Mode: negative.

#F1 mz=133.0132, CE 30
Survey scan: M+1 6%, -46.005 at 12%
ions = [(64.9853,6),(70.9365,7),(71.0125,50,"C3H3O2- (CH2O3 lost)"),(72.9919,11,"C2HO3- (C2H4O2 lost)"),(115.0027,100,"C4H3O4- (H2O lost)"),(133.0135,33,"C4H5O5- precursor")]
Result: Composition C4H5O5-; not identified further. Confidence 0.92. tR 803 s.

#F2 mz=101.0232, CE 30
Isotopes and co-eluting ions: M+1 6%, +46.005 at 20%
ions = [(59.0124,65,"C2H3O2- (C2H2O lost)"),(71.0126,16,"C3H3O2- (CH2O lost)"),(73.0281,100,"C3H5O2- (CO lost)"),(101.0231,73,"C4H5O3- precursor")]
Result: Composition C4H5O3-; not identified further. Confidence 0.91. tR 814 s.

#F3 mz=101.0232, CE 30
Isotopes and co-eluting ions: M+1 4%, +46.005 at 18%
ions = [(59.0126,71,"C2H3O2- (C2H2O lost)"),(71.0126,26,"C3H3O2- (CH2O lost)"),(72.0986,21),(73.0283,100,"C3H5O2- (CO lost)"),(101.0235,35,"C4H5O3- precursor")]
Result: Composition C4H5O3-; not identified further. Confidence 0.91. tR 800 s.

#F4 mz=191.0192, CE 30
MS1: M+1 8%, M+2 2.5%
ions = [(57.0332,4,"C3H5O-"),(85.0283,26,"C4H5O2-"),(87.0075,36,"C3H3O3-"),(102.9475,7),(111.0076,100,"C5H3O3- (CH4O4 lost)"),(129.0183,7,"C5H5O4- (CH2O3 lost)"),(191.0192,18,"C6H7O7- precursor")]
Result: Putatively Citric acid (C6H8O7, [M-H]-): O=C(O)CC(O)(CC(=O)O)C(=O)O. Compound class: Carboxylic acids and derivatives. tR 799 s.

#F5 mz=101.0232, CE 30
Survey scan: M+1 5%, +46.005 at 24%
ions = [(56.0586,11),(59.0126,56,"C2H3O2- (C2H2O lost)"),(71.0126,16,"C3H3O2- (CH2O lost)"),(73.0283,100,"C3H5O2- (CO lost)"),(101.0232,49,"C4H5O3- precursor")]
Result: Composition C4H5O3-; not identified further. Confidence 0.91. tR 817 s.

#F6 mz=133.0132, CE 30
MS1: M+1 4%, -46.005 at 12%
ions = [(57.0140,7),(58.9259,7),(71.0126,59,"C3H3O2- (CH2O3 lost)"),(72.9917,9,"C2HO3- (C2H4O2 lost)"),(115.0026,100,"C4H3O4- (H2O lost)"),(133.0130,52,"C4H5O5- precursor")]
Result: Composition C4H5O5-; not identified further. Confidence 0.92. tR 819 s.

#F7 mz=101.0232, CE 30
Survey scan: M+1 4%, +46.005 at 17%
ions = [(59.0126,83,"C2H3O2- (C2H2O lost)"),(71.0125,22,"C3H3O2- (CH2O lost)"),(73.0282,100,"C3H5O2- (CO lost)"),(101.0234,77,"C4H5O3- precursor")]
Result: Composition C4H5O3-; not identified further. Confidence 0.91. tR 810 s.

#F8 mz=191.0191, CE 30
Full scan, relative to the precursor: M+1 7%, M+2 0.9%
ions = [(57.0334,4,"C3H5O-"),(85.0282,23,"C4H5O2-"),(87.0075,37,"C3H3O3-"),(102.9476,6),(111.0076,100,"C5H3O3- (CH4O4 lost)"),(129.0182,7,"C5H5O4- (CH2O3 lost)"),(191.0188,19,"C6H7O7- precursor")]
Result: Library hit: Citric acid; C6H8O7; [M-H]-; O=C(O)CC(O)(CC(=O)O)C(=O)O. Compound class: Organic acids and derivatives > Carboxylic acids and derivatives. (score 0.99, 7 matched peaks). tR 819 s.

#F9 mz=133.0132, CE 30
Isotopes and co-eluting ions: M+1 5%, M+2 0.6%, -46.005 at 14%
ions = [(50.9962,7),(71.0126,68,"C3H3O2- (CH2O3 lost)"),(72.9922,10,"C2HO3- (C2H4O2 lost)"),(83.9062,7),(115.0025,100,"C4H3O4- (H2O lost)"),(133.0133,33,"C4H5O5- precursor")]
Result: Composition C4H5O5-; not identified further. Confidence 0.92. tR 816 s.

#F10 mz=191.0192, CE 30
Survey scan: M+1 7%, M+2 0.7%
ions = [(57.0333,4,"C3H5O-"),(85.0283,24,"C4H5O2-"),(87.0075,38,"C3H3O3-"),(102.9477,6),(111.0076,100,"C5H3O3- (CH4O4 lost)"),(129.0182,6,"C5H5O4- (CH2O3 lost)"),(173.0085,3,"C6H5O6- (H2O lost)"),(191.0191,18,"C6H7O7- precursor")]
Result: [M-H]-, C6H8O7, O=C(O)CC(O)(CC(=O)O)C(=O)O, Citric acid [level 2]. Belongs to Organic acids and derivatives > Carboxylic acids and derivatives. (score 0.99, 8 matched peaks). tR 805 s.

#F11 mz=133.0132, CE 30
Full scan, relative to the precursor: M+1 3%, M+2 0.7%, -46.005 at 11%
ions = [(71.0125,62,"C3H3O2- (CH2O3 lost)"),(88.8775,7),(89.0233,8,"C3H5O3- (CO2 lost)"),(115.0025,100,"C4H3O4- (H2O lost)"),(133.0135,37,"C4H5O5- precursor")]
Result: Composition C4H5O5-; not identified further. Confidence 0.92. tR 792 s.

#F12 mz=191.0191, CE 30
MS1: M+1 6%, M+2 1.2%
ions = [(57.0332,5,"C3H5O-"),(85.0283,24,"C4H5O2-"),(87.0076,35,"C3H3O3-"),(102.9476,8),(111.0077,100,"C5H3O3- (CH4O4 lost)"),(129.0180,6,"C5H5O4- (CH2O3 lost)"),(191.0191,18,"C6H7O7- precursor")]
Result: Citric acid, C6H8O7, [M-H]-, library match (level 2). SMILES O=C(O)CC(O)(CC(=O)O)C(=O)O. Compound class: Organic acids and derivatives / Carboxylic acids and derivatives. tR 795 s.

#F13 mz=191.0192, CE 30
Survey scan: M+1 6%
ions = [(57.0334,5,"C3H5O-"),(85.0283,27,"C4H5O2-"),(87.0075,38,"C3H3O3-"),(102.9478,5),(111.0076,100,"C5H3O3- (CH4O4 lost)"),(129.0182,11,"C5H5O4- (CH2O3 lost)"),(191.0186,19,"C6H7O7- precursor")]
Result: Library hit: Citric acid; C6H8O7; [M-H]-; O=C(O)CC(O)(CC(=O)O)C(=O)O. Belongs to Organic acids and derivatives / Carboxylic acids and derivatives. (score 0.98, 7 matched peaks). tR 826 s.

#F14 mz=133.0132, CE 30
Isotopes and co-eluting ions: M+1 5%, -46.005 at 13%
ions = [(53.9849,7),(71.0127,53,"C3H3O2- (CH2O3 lost)"),(72.9916,7,"C2HO3- (C2H4O2 lost)"),(102.9877,7),(115.0027,100,"C4H3O4- (H2O lost)"),(133.0130,34,"C4H5O5- precursor")]
Result: Composition C4H5O5-; not identified further. Confidence 0.92. tR 806 s.

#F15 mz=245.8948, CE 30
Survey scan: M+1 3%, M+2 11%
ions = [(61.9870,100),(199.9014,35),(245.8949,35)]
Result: No annotation. tR 799 s.

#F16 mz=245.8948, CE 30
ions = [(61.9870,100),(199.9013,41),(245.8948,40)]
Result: Unknown. tR 793 s.

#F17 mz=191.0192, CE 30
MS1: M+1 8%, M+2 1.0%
ions = [(57.0331,6,"C3H5O-"),(85.0282,24,"C4H5O2-"),(87.0076,35,"C3H3O3-"),(102.9477,8),(111.0077,100,"C5H3O3- (CH4O4 lost)"),(129.0183,8,"C5H5O4- (CH2O3 lost)"),(173.0088,4,"C6H5O6- (H2O lost)"),(191.0192,18,"C6H7O7- precursor")]
Result: Level 2: Citric acid | C6H8O7 | [M-H]- | O=C(O)CC(O)(CC(=O)O)C(=O)O. Compound class: Organic acids and derivatives / Carboxylic acids and derivatives. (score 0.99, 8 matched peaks). tR 792 s.

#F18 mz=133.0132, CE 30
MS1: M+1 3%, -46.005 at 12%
ions = [(51.9302,7),(69.9546,7),(71.0126,64,"C3H3O2- (CH2O3 lost)"),(72.9918,12,"C2HO3- (C2H4O2 lost)"),(115.0025,100,"C4H3O4- (H2O lost)"),(133.0133,36,"C4H5O5- precursor")]
Result: Composition C4H5O5-; not identified further. Confidence 0.92. tR 796 s.

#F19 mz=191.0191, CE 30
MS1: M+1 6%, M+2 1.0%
ions = [(57.0333,4,"C3H5O-"),(85.0283,21,"C4H5O2-"),(87.0075,35,"C3H3O3-"),(102.9477,5),(111.0076,100,"C5H3O3- (CH4O4 lost)"),(129.0183,6,"C5H5O4- (CH2O3 lost)"),(191.0189,15,"C6H7O7- precursor")]
Result: Neutral formula C6H8O7 ([M-H]-); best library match Citric acid, SMILES O=C(O)CC(O)(CC(=O)O)C(=O)O. Compound class: Carboxylic acids and derivatives. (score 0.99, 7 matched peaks). tR 809 s.

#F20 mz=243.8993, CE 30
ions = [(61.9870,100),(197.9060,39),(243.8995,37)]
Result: Unknown. tR 825 s.

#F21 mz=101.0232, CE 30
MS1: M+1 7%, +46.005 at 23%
ions = [(59.0125,81,"C2H3O2- (C2H2O lost)"),(73.0281,100,"C3H5O2- (CO lost)"),(101.0231,82,"C4H5O3- precursor")]
Result: Composition C4H5O3-; not identified further. Confidence 0.91. tR 797 s.

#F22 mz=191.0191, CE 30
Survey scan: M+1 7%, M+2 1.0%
ions = [(57.0334,4,"C3H5O-"),(85.0283,21,"C4H5O2-"),(87.0076,35,"C3H3O3-"),(102.9481,6),(111.0077,100,"C5H3O3- (CH4O4 lost)"),(129.0182,6,"C5H5O4- (CH2O3 lost)"),(191.0193,18,"C6H7O7- precursor")]
Result: [M-H]- of Citric acid (C6H8O7); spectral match. O=C(O)CC(O)(CC(=O)O)C(=O)O. Compound class: Carboxylic acids and derivatives. tR 822 s.

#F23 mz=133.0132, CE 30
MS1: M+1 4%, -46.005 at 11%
ions = [(71.0124,68,"C3H3O2- (CH2O3 lost)"),(72.9922,7,"C2HO3- (C2H4O2 lost)"),(95.9540,7),(115.0027,100,"C4H3O4- (H2O lost)"),(133.0134,28,"C4H5O5- precursor")]
Result: Composition C4H5O5-; not identified further. Confidence 0.92. tR 809 s.

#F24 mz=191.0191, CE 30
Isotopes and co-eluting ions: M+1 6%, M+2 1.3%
ions = [(57.0333,4,"C3H5O-"),(85.0283,22,"C4H5O2-"),(87.0075,34,"C3H3O3-"),(102.9475,7),(111.0077,100,"C5H3O3- (CH4O4 lost)"),(129.0184,8,"C5H5O4- (CH2O3 lost)"),(191.0192,18,"C6H7O7- precursor")]
Result: Putatively Citric acid (C6H8O7, [M-H]-): O=C(O)CC(O)(CC(=O)O)C(=O)O. Compound class: Organic acids and derivatives > Carboxylic acids and derivatives. tR 802 s.

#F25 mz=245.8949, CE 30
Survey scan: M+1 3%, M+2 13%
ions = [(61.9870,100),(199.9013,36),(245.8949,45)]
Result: Not annotated. tR 817 s.

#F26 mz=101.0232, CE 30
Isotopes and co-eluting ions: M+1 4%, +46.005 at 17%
ions = [(51.0756,10),(59.0125,44,"C2H3O2- (C2H2O lost)"),(71.0126,13,"C3H3O2- (CH2O lost)"),(73.0283,100,"C3H5O2- (CO lost)"),(87.0270,12),(101.0233,47,"C4H5O3- precursor")]
Result: Composition C4H5O3-; not identified further. Confidence 0.91. tR 807 s.

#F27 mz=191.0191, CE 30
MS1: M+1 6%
ions = [(57.0333,3,"C3H5O-"),(85.0283,25,"C4H5O2-"),(87.0075,32,"C3H3O3-"),(102.9477,6),(111.0076,100,"C5H3O3- (CH4O4 lost)"),(129.0185,8,"C5H5O4- (CH2O3 lost)"),(191.0193,20,"C6H7O7- precursor")]
Result: C6H8O7, seen as [M-H]-. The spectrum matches Citric acid, O=C(O)CC(O)(CC(=O)O)C(=O)O (MSI level 2). (Organic acids and derivatives / Carboxylic acids and derivatives). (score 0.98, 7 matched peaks). tR 815 s.

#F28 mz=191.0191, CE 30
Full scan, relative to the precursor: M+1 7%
ions = [(57.0335,5,"C3H5O-"),(85.0282,25,"C4H5O2-"),(87.0075,36,"C3H3O3-"),(102.9478,6),(111.0076,100,"C5H3O3- (CH4O4 lost)"),(129.0182,8,"C5H5O4- (CH2O3 lost)"),(191.0192,20,"C6H7O7- precursor")]
Result: [M-H]- of Citric acid (C6H8O7); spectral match. OC(=O)CC(O)(CC(=O)O)C(=O)O. Compound class: Organic acids and derivatives > Carboxylic acids and derivatives. tR 812 s.

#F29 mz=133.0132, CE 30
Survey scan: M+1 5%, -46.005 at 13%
ions = [(71.0126,84,"C3H3O2- (CH2O3 lost)"),(72.9922,8,"C2HO3- (C2H4O2 lost)"),(115.0025,100,"C4H3O4- (H2O lost)"),(133.0132,31,"C4H5O5- precursor")]
Result: Composition C4H5O5-; not identified further. Confidence 0.92. tR 813 s.

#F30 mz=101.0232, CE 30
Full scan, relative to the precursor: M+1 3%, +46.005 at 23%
ions = [(59.0126,61,"C2H3O2- (C2H2O lost)"),(71.0128,18,"C3H3O2- (CH2O lost)"),(73.0283,100,"C3H5O2- (CO lost)"),(95.0228,16),(101.0233,20,"C4H5O3- precursor")]
Result: Composition C4H5O3-; not identified further. Confidence 0.91. tR 824 s.

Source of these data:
Sample origin: Arabidopsis thaliana
Acquired on: Thermo Q Exactive HF hybrid Orbitrap
Preparation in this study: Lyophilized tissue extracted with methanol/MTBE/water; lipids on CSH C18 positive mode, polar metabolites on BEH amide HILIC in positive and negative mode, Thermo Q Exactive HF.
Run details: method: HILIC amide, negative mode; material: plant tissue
Title: Arabidopsis Nit1 knockout metabolomics
Accession: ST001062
